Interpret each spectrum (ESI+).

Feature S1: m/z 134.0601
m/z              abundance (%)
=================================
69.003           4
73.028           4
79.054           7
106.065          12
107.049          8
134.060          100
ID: Likely formula C8H7NO ([M+H]+, ion C8H8NO+). (p = 0.94). Elutes at 201 s.
Fragment ions: 134.060 C8H8NO+ (precursor); 107.049 C7H7O+; 106.065 C7H8N+; 79.054 C6H7+
Candidates for C8H7NO [M+H]+, with the chance of each: 2-Oxindole, O=C1Cc2ccccc2N1 (0.19); 1-(3-isocyanocyclopenta-1,3-dien-1-yl)ethanone, [C-]#[N+]C1=CCC(C(C)=O)=C1 (0.05); 1H-isoindol-5-ol, Oc1ccc2c(c1)C=NC2 (0.05); none of these (0.71)

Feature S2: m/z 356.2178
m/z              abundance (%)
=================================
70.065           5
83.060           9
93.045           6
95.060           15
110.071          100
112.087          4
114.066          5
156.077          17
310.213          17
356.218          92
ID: Likely formula C17H29N3O5 ([M+H]+, ion C17H30N3O5+). (p = 0.88). Elutes at 203 s.
Fragment ions: 356.218 C17H30N3O5+ (precursor); 310.213 C16H28N3O3+; 156.077 C6H10N3O2+; 114.066 C4H8N3O+; 112.087 C5H10N3+; 110.071 C5H8N3+; 95.060 C5H7N2+; 93.045 C5H5N2+; 83.060 C4H7N2+; 70.065 C4H8N+

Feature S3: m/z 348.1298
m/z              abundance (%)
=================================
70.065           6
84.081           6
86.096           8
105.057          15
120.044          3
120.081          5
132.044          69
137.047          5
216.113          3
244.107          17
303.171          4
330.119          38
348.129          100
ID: Ion formula C15H18N5O5+; adduct and structure open. Another ion of the same compound would help confirm this. (p = 0.92). Elutes at 204 s.
Fragment ions: 348.129 C15H18N5O5+ (precursor); 330.119 C15H16N5O4+; 244.107 C13H14N3O2+; 216.113 C12H14N3O+; 132.044 C8H6NO+; 120.081 C8H10N+; 120.044 C7H6NO+; 105.057 C7H7N+•; 86.096 C5H12N+; 84.081 C5H10N+; 70.065 C4H8N+

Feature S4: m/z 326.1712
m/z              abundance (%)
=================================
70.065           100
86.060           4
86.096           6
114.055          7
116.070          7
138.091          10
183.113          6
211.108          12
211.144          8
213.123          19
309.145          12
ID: Likely formula C15H23N3O5 ([M+H]+, ion C15H24N3O5+). (p = 0.99). Elutes at 199 s.
Fragment ions: 309.145 C15H21N2O5+; 213.123 C10H17N2O3+; 211.144 C11H19N2O2+; 211.108 C10H15N2O3+; 183.113 C9H15N2O2+; 138.091 C8H12NO+; 116.070 C5H10NO2+; 114.055 C5H8NO2+; 86.096 C5H12N+; 86.060 C4H8NO+; 70.065 C4H8N+

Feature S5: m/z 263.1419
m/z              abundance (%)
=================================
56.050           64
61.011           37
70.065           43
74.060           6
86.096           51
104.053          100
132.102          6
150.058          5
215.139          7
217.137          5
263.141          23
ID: Likely formula C11H22N2O3S ([M+H]+, ion C11H23N2O3S+). Likely class: Carboxylic acids and derivatives. (p = 0.98). Elutes at 204 s.
Fragment ions: 263.141 C11H23N2O3S+ (precursor); 217.137 C10H21N2OS+; 215.139 C10H19N2O3+; 150.058 C5H12NO2S+; 132.102 C6H14NO2+; 104.053 C4H10NS+; 86.096 C5H12N+; 74.060 C3H8NO+; 70.065 C4H8N+; 61.011 C2H5S+; 56.050 C3H6N+
Candidates for C11H22N2O3S [M+H]+, with the chance of each: methionylisoleucine, CCC(C)C(NC(=O)C(N)CCSC)C(=O)O (0.30); Met-Leu, CSCCC(N)C(=O)NC(CC(C)C)C(=O)O (0.17); none of these (0.53)

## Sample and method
Source: Mus musculus
Acquired on: Q Exactive
Preparation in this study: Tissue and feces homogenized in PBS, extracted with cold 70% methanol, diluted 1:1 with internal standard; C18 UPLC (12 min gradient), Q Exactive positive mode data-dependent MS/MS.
Material: feces
Extract: 70% methanol
Genotype: wild type
Dataset: BAAT knockout mouse metabolome
Tags: Mouse, bile acid, BAAT
